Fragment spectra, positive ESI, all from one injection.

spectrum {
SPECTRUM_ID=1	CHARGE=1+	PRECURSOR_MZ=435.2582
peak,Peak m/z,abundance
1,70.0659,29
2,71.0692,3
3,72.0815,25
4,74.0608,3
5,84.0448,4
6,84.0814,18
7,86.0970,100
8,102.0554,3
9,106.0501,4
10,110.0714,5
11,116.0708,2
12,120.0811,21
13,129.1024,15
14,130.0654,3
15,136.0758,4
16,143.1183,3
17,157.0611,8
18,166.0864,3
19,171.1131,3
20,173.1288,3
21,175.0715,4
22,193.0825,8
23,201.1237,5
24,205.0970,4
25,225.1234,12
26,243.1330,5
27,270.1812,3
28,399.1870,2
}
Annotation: Likely formula C22H34N4O5 ([M+H]+, ion C22H35N4O5+). Class: Polypeptides. Elutes at 8.3 min.
Annotated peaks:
  70.0659 C4H8N+
  72.0815 C4H10N+
  84.0448 C4H6NO+
  84.0814 C5H10N+
  86.0970 C5H12N+
  110.0714 C5H8N3+
  120.0811 C8H10N+
  129.1024 C6H13N2O+
  157.0611 C6H9N2O3+
  175.0715 C6H11N2O4+
  193.0825 C6H13N2O5+
  201.1237 C9H17N2O3+
  225.1234 C11H17N2O3+

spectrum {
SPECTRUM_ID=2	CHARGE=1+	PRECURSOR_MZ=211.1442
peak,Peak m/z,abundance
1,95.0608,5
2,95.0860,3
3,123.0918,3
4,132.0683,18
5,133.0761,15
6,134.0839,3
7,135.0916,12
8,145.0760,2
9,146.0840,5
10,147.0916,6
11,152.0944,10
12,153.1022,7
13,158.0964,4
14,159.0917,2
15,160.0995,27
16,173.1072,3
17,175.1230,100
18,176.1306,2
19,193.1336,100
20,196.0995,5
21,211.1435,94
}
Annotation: Likely formula C11H18N2O2 ([M+H]+, ion C11H19N2O2+). Elutes at 8.3 min.
Annotated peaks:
  95.0608 C5H7N2+ loss of C6H12O2
  132.0683 C8H8N2+•
  133.0761 C8H9N2+ loss of C3H10O2
  135.0916 C8H11N2+ loss of C3H8O2
  147.0916 C9H11N2+ loss of C2H8O2
  153.1022 C8H13N2O+ loss of C3H6O
  158.0964 C11H12N+ loss of 2 H2O + NH3
  160.0995 C10H12N2+•
  175.1230 C11H15N2+ loss of 2 H2O
  193.1336 C11H17N2O+ loss of H2O
  211.1435 C11H19N2O2+ precursor

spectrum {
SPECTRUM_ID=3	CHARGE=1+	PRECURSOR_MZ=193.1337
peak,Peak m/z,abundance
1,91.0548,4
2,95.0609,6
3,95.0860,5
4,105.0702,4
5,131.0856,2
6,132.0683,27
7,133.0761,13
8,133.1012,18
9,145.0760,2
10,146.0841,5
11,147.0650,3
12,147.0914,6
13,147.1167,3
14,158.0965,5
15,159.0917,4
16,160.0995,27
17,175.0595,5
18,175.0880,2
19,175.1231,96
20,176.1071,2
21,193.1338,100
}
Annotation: The ion is C11H17N2O+. May be an in-source fragment of scan 2. Elutes at 8.3 min.
Annotated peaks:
  91.0548 C7H7+ loss of C4H10N2O
  95.0609 C5H7N2+ loss of C6H10O
  95.0860 C7H11+ loss of C4H6N2O
  105.0702 C8H9+ loss of C3H8N2O
  132.0683 C8H8N2+•
  133.0761 C8H9N2+ loss of C3H8O
  133.1012 C10H13+ loss of CH4N2O
  147.0914 C9H11N2+ loss of C2H6O
  158.0965 C11H12N+ loss of H2O + NH3
  160.0995 C10H12N2+•
  175.1231 C11H15N2+ loss of H2O
  193.1338 C11H17N2O+ precursor

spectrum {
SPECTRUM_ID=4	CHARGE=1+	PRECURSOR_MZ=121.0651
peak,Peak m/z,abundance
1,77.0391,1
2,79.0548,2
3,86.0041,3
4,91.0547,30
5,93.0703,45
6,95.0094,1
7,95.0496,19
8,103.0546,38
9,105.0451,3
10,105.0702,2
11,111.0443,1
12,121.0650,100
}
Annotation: The ion is C8H9O+. Elutes at 8.3 min.
Annotated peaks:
  79.0548 C6H7+ loss of C2H2O
  91.0547 C7H7+ loss of CH2O
  93.0703 C7H9+ loss of CO
  95.0496 C6H7O+ loss of C2H2
  103.0546 C8H7+ loss of H2O
  121.0650 C8H9O+ precursor

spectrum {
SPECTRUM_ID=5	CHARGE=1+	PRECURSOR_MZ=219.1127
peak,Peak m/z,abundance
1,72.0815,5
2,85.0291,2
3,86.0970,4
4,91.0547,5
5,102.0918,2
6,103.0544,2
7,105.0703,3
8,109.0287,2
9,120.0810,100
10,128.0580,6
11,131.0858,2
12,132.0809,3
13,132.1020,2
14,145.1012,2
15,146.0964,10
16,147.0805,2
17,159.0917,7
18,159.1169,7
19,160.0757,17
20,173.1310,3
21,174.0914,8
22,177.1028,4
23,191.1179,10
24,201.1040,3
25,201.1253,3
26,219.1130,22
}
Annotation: The ion is C12H15N2O2+. Class: Carboxylic acids and derivatives. Elutes at 8.4 min.
Annotated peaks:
  72.0815 C4H10N+ loss of C8H5NO2
  91.0547 C7H7+ loss of C5H8N2O2
  120.0810 C8H10N+ loss of C4H5NO2
  146.0964 C10H12N+ loss of C2H3NO2
  159.0917 C10H11N2+ loss of C2H4O2
  160.0757 C10H10NO+ loss of C2H5NO
  174.0914 C11H12NO+ loss of CH3NO
  191.1179 C11H15N2O+ loss of CO
  219.1130 C12H15N2O2+ precursor

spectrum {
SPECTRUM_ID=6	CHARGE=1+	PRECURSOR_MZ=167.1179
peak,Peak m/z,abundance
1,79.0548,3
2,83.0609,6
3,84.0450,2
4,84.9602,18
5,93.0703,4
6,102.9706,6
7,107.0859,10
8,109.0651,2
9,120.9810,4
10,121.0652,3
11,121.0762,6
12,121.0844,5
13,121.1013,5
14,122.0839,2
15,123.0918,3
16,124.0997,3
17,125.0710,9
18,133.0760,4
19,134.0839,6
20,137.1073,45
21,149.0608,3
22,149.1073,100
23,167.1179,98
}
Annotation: The ion is C9H15N2O+. Elutes at 8.4 min.
Annotated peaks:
  83.0609 C4H7N2+ loss of C5H8O
  93.0703 C7H9+ loss of C2H6N2O
  107.0859 C8H11+ loss of CH4N2O
  121.0762 C7H9N2+ loss of C2H6O
  125.0710 C6H9N2O+ loss of C3H6
  137.1073 C8H13N2+ loss of CH2O
  149.1073 C9H13N2+ loss of H2O
  167.1179 C9H15N2O+ precursor

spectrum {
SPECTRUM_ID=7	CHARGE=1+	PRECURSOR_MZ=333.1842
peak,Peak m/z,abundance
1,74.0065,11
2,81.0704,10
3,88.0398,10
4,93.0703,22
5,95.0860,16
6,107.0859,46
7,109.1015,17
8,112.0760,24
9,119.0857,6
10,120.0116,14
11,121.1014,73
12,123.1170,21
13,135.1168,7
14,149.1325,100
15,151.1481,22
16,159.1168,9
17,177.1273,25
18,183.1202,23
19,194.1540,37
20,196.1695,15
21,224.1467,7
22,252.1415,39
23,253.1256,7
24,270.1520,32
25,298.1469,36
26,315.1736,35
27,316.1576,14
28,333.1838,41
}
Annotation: Likely formula C15H28N2O4S ([M+H]+, ion C15H29N2O4S+). Class: Carboxylic acids and derivatives. Elutes at 8.4 min.
Annotated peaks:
  74.0065 C2H4NS+
  81.0704 C6H9+
  88.0398 C3H6NO2+
  93.0703 C7H9+
  95.0860 C7H11+
  107.0859 C8H11+
  109.1015 C8H13+
  112.0760 C6H10NO+
  119.0857 C9H11+
  120.0116 C3H6NO2S+
  121.1014 C9H13+
  123.1170 C9H15+
  135.1168 C10H15+ loss of C5H14N2O4S
  149.1325 C11H17+ loss of C4H12N2O4S
  151.1481 C11H19+ loss of C4H10N2O4S
  159.1168 C12H15+ loss of C3H14N2O4S
  177.1273 C12H17O+ loss of C3H12N2O3S
  183.1202 C11H19S+ loss of C4H10N2O4
  194.1540 C12H20NO+ loss of C3H9NO3S
  196.1695 C12H22NO+ loss of C3H7NO3S
  224.1467 C13H22NS+ loss of C2H7NO4
  252.1415 C14H22NOS+ loss of CH7NO3
  253.1256 C14H21O2S+ loss of CH8N2O2
  270.1520 C14H24NO2S+ loss of CH5NO2
  298.1469 C15H24NO3S+ loss of H2O + NH3
  315.1736 C15H27N2O3S+ loss of H2O
  316.1576 C15H26NO4S+ loss of NH3
  333.1838 C15H29N2O4S+ precursor

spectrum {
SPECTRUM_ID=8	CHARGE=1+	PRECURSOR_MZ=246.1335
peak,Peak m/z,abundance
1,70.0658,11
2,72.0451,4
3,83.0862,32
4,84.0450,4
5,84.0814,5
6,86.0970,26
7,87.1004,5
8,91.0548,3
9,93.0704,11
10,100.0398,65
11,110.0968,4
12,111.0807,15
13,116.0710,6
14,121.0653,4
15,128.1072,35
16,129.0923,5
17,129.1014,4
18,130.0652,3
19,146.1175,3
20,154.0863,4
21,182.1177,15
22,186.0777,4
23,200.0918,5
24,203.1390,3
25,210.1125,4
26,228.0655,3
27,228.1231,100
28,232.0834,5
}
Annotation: Likely formula C11H19NO5 ([M+H]+, ion C11H20NO5+). Class: Fatty Acyls. Elutes at 8.4 min.
Chance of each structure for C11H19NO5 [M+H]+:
  0.14 O=C(O)CCCCCCNC(=O)CCC(=O)O (in silico)
  0.05 6-(3-carboxypropanoylamino)-2-methylhexanoic acid, CC(CCCCNC(=O)CCC(=O)O)C(=O)O
  0.81 other
Annotated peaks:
  70.0658 C4H8N+ loss of C7H12O5
  83.0862 C6H11+ loss of C5H9NO5
  84.0814 C5H10N+ loss of C6H10O5
  86.0970 C5H12N+ loss of C6H8O5
  93.0704 C7H9+ loss of C4H11NO5
  100.0398 C4H6NO2+ loss of C7H14O3
  110.0968 C7H12N+ loss of C4H8O5
  111.0807 C7H11O+ loss of C4H9NO4
  116.0710 C5H10NO2+ loss of C6H10O3
  128.1072 C7H14NO+ loss of C4H6O4
  182.1177 C10H16NO2+ loss of CH2O2 + H2O
  200.0918 C9H14NO4+ loss of C2H6O
  228.1231 C11H18NO4+ loss of H2O

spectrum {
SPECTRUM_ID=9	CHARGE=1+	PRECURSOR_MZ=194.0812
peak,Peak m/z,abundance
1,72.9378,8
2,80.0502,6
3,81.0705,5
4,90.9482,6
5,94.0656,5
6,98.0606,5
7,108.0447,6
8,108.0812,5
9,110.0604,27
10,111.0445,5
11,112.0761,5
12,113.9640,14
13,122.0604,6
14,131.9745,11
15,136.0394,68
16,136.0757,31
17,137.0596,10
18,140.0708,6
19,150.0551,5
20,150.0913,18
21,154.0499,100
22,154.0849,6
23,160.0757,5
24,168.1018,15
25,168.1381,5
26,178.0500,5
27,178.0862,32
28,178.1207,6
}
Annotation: The ion is C10H12NO3+. Elutes at 8.4 min.
Annotated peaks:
  80.0502 C5H6N+ loss of C5H6O3
  81.0705 C6H9+ loss of C4H3NO3
  94.0656 C6H8N+ loss of C4H4O3
  98.0606 C5H8NO+ loss of C5H4O2
  108.0447 C6H6NO+ loss of C4H6O2
  108.0812 C7H10N+ loss of C3H2O3
  110.0604 C6H8NO+ loss of C4H4O2
  111.0445 C6H7O2+ loss of C4H5NO
  112.0761 C6H10NO+ loss of C4H2O2
  122.0604 C7H8NO+ loss of C3H4O2
  136.0394 C7H6NO2+ loss of C3H6O
  136.0757 C8H10NO+ loss of C2H2O2
  137.0596 C8H9O2+ loss of C2H3NO
  140.0708 C7H10NO2+ loss of C3H2O
  150.0551 C8H8NO2+ loss of C2H4O
  150.0913 C9H12NO+ loss of CO2
  154.0499 C7H8NO3+ loss of C3H4
  178.0500 C9H8NO3+ loss of CH4

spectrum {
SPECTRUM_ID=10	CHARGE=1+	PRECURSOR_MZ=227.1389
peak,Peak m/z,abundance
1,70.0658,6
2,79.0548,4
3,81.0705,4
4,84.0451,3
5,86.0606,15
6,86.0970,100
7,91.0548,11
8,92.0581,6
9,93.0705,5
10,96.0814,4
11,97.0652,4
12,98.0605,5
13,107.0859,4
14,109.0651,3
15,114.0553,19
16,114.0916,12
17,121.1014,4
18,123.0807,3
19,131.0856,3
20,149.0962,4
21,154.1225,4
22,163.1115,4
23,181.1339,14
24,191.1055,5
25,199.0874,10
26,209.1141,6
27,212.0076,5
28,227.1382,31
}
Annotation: Likely formula C11H18N2O3 ([M+H]+, ion C11H19N2O3+). Class: Carboxylic acids and derivatives. Elutes at 8.5 min.
Chance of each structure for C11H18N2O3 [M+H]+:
  0.07 CC(C)CC1NC(=O)C2C(O)CCN2C1=O
  0.06 cyclo(L-Leu-L-4-Hyp), CC(C)CC1NC(=O)C2CC(O)CN2C1=O
  0.04 CC(C)CC1N=C(O)C2CCC(O)N2C1=O
  0.83 other
Annotated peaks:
  70.0658 C4H8N+ loss of C7H11NO3
  81.0705 C6H9+ loss of C5H10N2O3
  86.0606 C4H8NO+ loss of C7H11NO2
  86.0970 C5H12N+ loss of C6H7NO3
  91.0548 C7H7+ loss of C4H12N2O3
  93.0705 C7H9+ loss of C4H10N2O3
  98.0605 C5H8NO+ loss of C6H11NO2
  107.0859 C8H11+ loss of C3H8N2O3
  114.0553 C5H8NO2+ loss of C6H11NO
  114.0916 C6H12NO+ loss of C5H7NO2
  121.1014 C9H13+ loss of C2H6N2O3
  154.1225 C9H16NO+ loss of C2H3NO2
  181.1339 C10H17N2O+ loss of CH2O2
  227.1382 C11H19N2O3+ precursor

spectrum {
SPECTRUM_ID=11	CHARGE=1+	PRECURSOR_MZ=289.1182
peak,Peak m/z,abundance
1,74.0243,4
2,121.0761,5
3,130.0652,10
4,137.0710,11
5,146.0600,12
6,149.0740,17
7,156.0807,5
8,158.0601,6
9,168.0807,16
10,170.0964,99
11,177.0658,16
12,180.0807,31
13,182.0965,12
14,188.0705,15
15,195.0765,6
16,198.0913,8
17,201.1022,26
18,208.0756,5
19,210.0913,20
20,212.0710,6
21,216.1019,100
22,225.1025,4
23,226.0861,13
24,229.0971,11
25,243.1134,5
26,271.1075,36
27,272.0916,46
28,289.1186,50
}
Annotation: Likely formula C15H16N2O4 ([M+H]+, ion C15H17N2O4+). Elutes at 8.5 min.
Annotated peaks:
  74.0243 C2H4NO2+
  121.0761 C7H9N2+ loss of C8H8O4
  130.0652 C9H8N+ loss of C6H9NO4
  137.0710 C7H9N2O+ loss of C8H8O3
  146.0600 C9H8NO+ loss of C6H9NO3
  156.0807 C11H10N+ loss of C4H7NO4
  158.0601 C10H8NO+ loss of C5H9NO3
  168.0807 C12H10N+ loss of C3H7NO4
  170.0964 C12H12N+ loss of C3H5NO4
  177.0658 C9H9N2O2+ loss of C6H8O2
  180.0807 C13H10N+ loss of C2H7NO4
  182.0965 C13H12N+ loss of C2H5NO4
  188.0705 C11H10NO2+ loss of C4H7NO2
  195.0765 C9H11N2O3+ loss of C6H6O
  198.0913 C13H12NO+ loss of C2H5NO3
  201.1022 C12H13N2O+ loss of C3H4O3
  208.0756 C14H10NO+ loss of CH7NO3
  210.0913 C14H12NO+ loss of CH5NO3
  212.0710 C13H10NO2+ loss of C2H7NO2
  216.1019 C13H14NO2+ loss of C2H3NO2
  226.0861 C14H12NO2+ loss of CH5NO2
  229.0971 C13H13N2O2+ loss of C2H4O2
  243.1134 C14H15N2O2+ loss of CH2O2
  271.1075 C15H15N2O3+ loss of H2O
  272.0916 C15H14NO4+ loss of NH3
  289.1186 C15H17N2O4+ precursor

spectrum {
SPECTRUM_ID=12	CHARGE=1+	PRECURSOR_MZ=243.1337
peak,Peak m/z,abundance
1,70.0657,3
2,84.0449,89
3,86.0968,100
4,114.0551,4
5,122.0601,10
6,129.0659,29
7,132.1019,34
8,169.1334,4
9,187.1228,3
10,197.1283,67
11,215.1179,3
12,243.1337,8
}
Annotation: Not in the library, but it fragments like Pyroglutamylvaline (CC(C)C(NC(=O)C1CCC(=O)N1)C(=O)O) offset by +14.0157 = +CH2. That gives C11H18N2O4 ([M+H]+). Probably one more CH2 (methylated form or homolog); the site is not known. Treat the relationship as a lead only. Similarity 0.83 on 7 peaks. Elutes at 8.5 min.
Annotated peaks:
  70.0657 C4H8N+ loss of C7H11NO4
  84.0449 C4H6NO+ loss of C7H13NO3
  86.0968 C5H12N+ loss of C6H7NO4
  129.0659 C5H9N2O2+ loss of C6H10O2
  132.1019 C6H14NO2+ loss of C5H5NO2
  169.1334 C9H17N2O+ loss of C2H2O3
  197.1283 C10H17N2O2+ loss of CH2O2
  243.1337 C11H19N2O4+ precursor

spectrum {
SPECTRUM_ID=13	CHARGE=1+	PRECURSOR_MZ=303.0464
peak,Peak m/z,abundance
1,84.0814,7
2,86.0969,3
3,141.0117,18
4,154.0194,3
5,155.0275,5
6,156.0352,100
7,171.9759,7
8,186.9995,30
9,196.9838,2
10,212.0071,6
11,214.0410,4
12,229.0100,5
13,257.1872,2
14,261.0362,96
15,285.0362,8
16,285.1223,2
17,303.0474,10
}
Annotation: Likely formula C11H14N2O4S2 ([M+H]+, ion C11H15N2O4S2+). Elutes at 8.6 min.
Annotated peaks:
  84.0814 C5H10N+
  141.0117 C5H5N2OS+ loss of C6H10O3S
  155.0275 C6H7N2OS+ loss of C5H8O3S
  156.0352 C6H8N2OS+•
  186.9995 C6H7N2OS2+ loss of C5H8O3
  229.0100 C8H9N2O2S2+ loss of C3H6O2
  261.0362 C9H13N2O3S2+ loss of C2H2O
  285.0362 C11H13N2O3S2+ loss of H2O
  303.0474 C11H15N2O4S2+ precursor

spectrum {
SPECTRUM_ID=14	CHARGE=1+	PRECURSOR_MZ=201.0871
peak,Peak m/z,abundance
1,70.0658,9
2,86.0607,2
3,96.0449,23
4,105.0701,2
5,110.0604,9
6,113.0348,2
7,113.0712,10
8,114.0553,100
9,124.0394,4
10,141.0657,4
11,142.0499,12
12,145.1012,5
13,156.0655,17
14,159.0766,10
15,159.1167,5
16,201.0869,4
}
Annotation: The ion is C8H13N2O4+. Class: Carboxylic acids and derivatives. Elutes at 8.6 min.
Annotated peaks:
  70.0658 C4H8N+ loss of C4H5NO4
  96.0449 C5H6NO+ loss of C3H7NO3
  110.0604 C6H8NO+ loss of C2H5NO3
  113.0712 C5H9N2O+ loss of C3H4O3
  114.0553 C5H8NO2+ loss of C3H5NO2
  141.0657 C6H9N2O2+ loss of C2H4O2
  142.0499 C6H8NO3+ loss of C2H5NO
  156.0655 C7H10NO3+ loss of CH3NO
  159.0766 C6H11N2O3+ loss of C2H2O
  201.0869 C8H13N2O4+ precursor

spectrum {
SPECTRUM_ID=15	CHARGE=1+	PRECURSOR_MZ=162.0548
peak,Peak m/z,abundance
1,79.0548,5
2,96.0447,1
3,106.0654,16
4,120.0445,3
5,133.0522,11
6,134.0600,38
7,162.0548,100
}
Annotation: The ion is C9H8NO2+. Elutes at 8.7 min.
Chance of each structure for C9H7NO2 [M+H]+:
  0.41 1-Methylisatin, CN1C(=O)C(=O)c2ccccc21
  0.03 Cn1c2occc2c2ccoc21
  0.56 other
Annotated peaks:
  79.0548 C6H7+ loss of C3HNO2
  106.0654 C7H8N+ loss of C2O2
  120.0445 C7H6NO+ loss of C2H2O
  133.0522 C8H7NO+•
  134.0600 C8H8NO+ loss of CO
  162.0548 C9H8NO2+ precursor

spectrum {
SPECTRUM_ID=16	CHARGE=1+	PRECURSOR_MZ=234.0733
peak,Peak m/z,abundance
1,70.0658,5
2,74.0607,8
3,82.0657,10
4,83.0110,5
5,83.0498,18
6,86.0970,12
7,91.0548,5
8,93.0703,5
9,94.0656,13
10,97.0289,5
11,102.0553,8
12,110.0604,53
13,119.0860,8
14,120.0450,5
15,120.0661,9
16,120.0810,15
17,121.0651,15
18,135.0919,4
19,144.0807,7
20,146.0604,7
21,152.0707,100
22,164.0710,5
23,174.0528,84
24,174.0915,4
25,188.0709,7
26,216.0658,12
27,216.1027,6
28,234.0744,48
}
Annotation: Likely formula C10H13NO4 ([M+Na]+, ion C10H13NNaO4+). Elutes at 8.7 min.
Annotated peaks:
  70.0658 C4H8N+ loss of C6H5NaO4
  74.0607 C3H8NO+ loss of C7H5NaO3
  82.0657 C5H8N+ loss of C5H5NaO4
  83.0110 C2H4NaO2+ loss of C8H9NO2
  83.0498 C5H7O+ loss of C5H6NNaO3
  91.0548 C7H7+ loss of C3H6NNaO4
  93.0703 C7H9+ loss of C3H4NNaO4
  94.0656 C6H8N+ loss of C4H5NaO4
  97.0289 C5H5O2+ loss of C5H8NNaO2
  102.0553 C4H8NO2+ loss of C6H5NaO2
  110.0604 C6H8NO+ loss of C4H5NaO3
  119.0860 C9H11+ loss of CH2NNaO4
  120.0450 C7H6NO+ loss of C3H7NaO3
  120.0661 C4H10NO3+ loss of C6H3NaO
  120.0810 C8H10N+ loss of C2H3NaO4
  121.0651 C8H9O+ loss of C2H4NNaO3
  146.0604 C9H8NO+ loss of CH5NaO3
  152.0707 C8H10NO2+ loss of C2H3NaO2
  164.0710 C9H10NO2+ loss of CH3NaO2
  174.0528 C8H9NNaO2+ loss of C2H4O2
  234.0744 C10H13NNaO4+ precursor

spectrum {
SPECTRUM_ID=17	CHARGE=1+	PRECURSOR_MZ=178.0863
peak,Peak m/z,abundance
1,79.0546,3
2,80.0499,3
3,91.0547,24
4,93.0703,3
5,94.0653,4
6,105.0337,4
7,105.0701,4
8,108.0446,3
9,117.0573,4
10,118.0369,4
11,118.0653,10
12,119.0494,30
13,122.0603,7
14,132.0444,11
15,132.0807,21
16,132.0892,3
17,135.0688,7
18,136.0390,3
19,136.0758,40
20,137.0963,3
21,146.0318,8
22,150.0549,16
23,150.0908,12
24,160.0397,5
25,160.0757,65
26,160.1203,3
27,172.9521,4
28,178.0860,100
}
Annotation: The ion is C10H12NO2+. Elutes at 8.7 min.
Annotated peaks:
  79.0546 C6H7+ loss of C4H5NO2
  80.0499 C5H6N+ loss of C5H6O2
  91.0547 C7H7+ loss of C3H5NO2
  93.0703 C7H9+ loss of C3H3NO2
  94.0653 C6H8N+ loss of C4H4O2
  105.0337 C7H5O+ loss of C3H7NO
  105.0701 C8H9+ loss of C2H3NO2
  108.0446 C6H6NO+ loss of C4H6O
  118.0653 C8H8N+ loss of C2H4O2
  119.0494 C8H7O+ loss of C2H5NO
  122.0603 C7H8NO+ loss of C3H4O
  132.0444 C8H6NO+ loss of C2H6O
  132.0807 C9H10N+ loss of CH2O2
  135.0688 C8H9NO+•
  136.0390 C7H6NO2+ loss of C3H6
  136.0758 C8H10NO+ loss of C2H2O
  150.0549 C8H8NO2+ loss of C2H4
  150.0908 C9H12NO+ loss of CO
  160.0757 C10H10NO+ loss of H2O
  178.0860 C10H12NO2+ precursor

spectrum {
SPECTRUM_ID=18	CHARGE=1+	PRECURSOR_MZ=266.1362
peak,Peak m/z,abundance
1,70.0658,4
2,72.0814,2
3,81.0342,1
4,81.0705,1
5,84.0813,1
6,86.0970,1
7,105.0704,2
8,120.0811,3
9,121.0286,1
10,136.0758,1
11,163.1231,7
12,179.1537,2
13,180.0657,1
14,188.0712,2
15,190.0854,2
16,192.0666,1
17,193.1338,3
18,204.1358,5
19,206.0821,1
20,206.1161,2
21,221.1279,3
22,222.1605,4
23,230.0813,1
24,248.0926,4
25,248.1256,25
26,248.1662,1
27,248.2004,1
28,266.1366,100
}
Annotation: The ion is C12H21NNaO4+. Elutes at 8.7 min.
Annotated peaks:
  70.0658 C4H8N+ loss of C8H13NaO4
  72.0814 C4H10N+ loss of C8H11NaO4
  81.0342 C5H5O+ loss of C7H16NNaO3
  81.0705 C6H9+ loss of C6H12NNaO4
  84.0813 C5H10N+ loss of C7H11NaO4
  86.0970 C5H12N+ loss of C7H9NaO4
  105.0704 C8H9+ loss of C4H12NNaO4
  120.0811 C8H10N+ loss of C4H11NaO4
  121.0286 C7H5O2+ loss of C5H16NNaO2
  136.0758 C8H10NO+ loss of C4H11NaO3
  204.1358 C11H19NNaO+ loss of CH2O3
  206.1161 C10H17NNaO2+ loss of C2H4O2
  248.1256 C12H19NNaO3+ loss of H2O
  266.1366 C12H21NNaO4+ precursor

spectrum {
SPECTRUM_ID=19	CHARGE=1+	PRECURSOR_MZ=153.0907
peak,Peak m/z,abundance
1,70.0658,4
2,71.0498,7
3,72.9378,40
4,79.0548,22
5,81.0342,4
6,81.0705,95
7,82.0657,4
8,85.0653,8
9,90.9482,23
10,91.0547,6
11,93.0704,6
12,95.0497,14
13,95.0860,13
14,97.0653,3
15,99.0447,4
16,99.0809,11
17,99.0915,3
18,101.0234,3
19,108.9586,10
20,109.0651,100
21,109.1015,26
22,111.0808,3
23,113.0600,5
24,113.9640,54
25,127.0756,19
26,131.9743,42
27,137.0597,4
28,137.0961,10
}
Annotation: The ion is C9H13O2+. Elutes at 8.8 min.
Chance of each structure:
  0.05 Cc1ccc(C(C)CC=O)o1 as [M+H]+
  0.04 4-methoxy-2-propyl-2,3-dihydropyran-6-one, CCCC1CC(OC)=CC(=O)O1 as [M+H-H2O]+
  0.04 4-hydroxybut-2-enyl 2-methylbut-2-enoate, CC=C(C)C(=O)OCC=CCO as [M+H-H2O]+
  0.87 other
Annotated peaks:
  71.0498 C4H7O+ loss of C5H6O
  79.0548 C6H7+ loss of C3H6O2
  81.0705 C6H9+ loss of C3H4O2
  85.0653 C5H9O+ loss of C4H4O
  91.0547 C7H7+ loss of C2H6O2
  93.0704 C7H9+ loss of C2H4O2
  95.0497 C6H7O+ loss of C3H6O
  95.0860 C7H11+ loss of C2H2O2
  99.0809 C6H11O+ loss of C3H2O
  109.0651 C7H9O+ loss of C2H4O
  109.1015 C8H13+ loss of CO2
  113.0600 C6H9O2+ loss of C3H4
  127.0756 C7H11O2+ loss of C2H2
  137.0597 C8H9O2+ loss of CH4

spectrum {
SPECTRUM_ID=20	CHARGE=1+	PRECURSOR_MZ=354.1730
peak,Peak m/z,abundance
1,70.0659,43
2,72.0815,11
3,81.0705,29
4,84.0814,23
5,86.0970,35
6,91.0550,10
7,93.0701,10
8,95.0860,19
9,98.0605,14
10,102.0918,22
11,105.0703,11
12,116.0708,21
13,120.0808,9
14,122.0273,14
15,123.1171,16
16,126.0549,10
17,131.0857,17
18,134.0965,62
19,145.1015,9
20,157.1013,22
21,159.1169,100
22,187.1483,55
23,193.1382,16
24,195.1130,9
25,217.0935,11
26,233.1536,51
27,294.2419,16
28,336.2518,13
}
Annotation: Likely formula C18H27NO4S ([M+H]+, ion C18H28NO4S+). Elutes at 8.8 min.
Annotated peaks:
  70.0659 C4H8N+
  72.0815 C4H10N+
  81.0705 C6H9+
  84.0814 C5H10N+
  86.0970 C5H12N+
  91.0550 C7H7+
  93.0701 C7H9+
  95.0860 C7H11+
  98.0605 C5H8NO+
  102.0918 C5H12NO+
  105.0703 C8H9+
  116.0708 C5H10NO2+
  120.0808 C8H10N+
  122.0273 C3H8NO2S+
  123.1171 C9H15+
  126.0549 C6H8NO2+
  131.0857 C10H11+
  134.0965 C9H12N+
  145.1015 C11H13+
  157.1013 C12H13+ loss of C6H15NO4S
  159.1169 C12H15+ loss of C6H13NO4S
  187.1483 C14H19+ loss of C4H9NO4S
  233.1536 C15H21O2+ loss of C3H7NO2S

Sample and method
Run type: blank
Dataset: Streptomyces clavuligerus Lab
MassIVE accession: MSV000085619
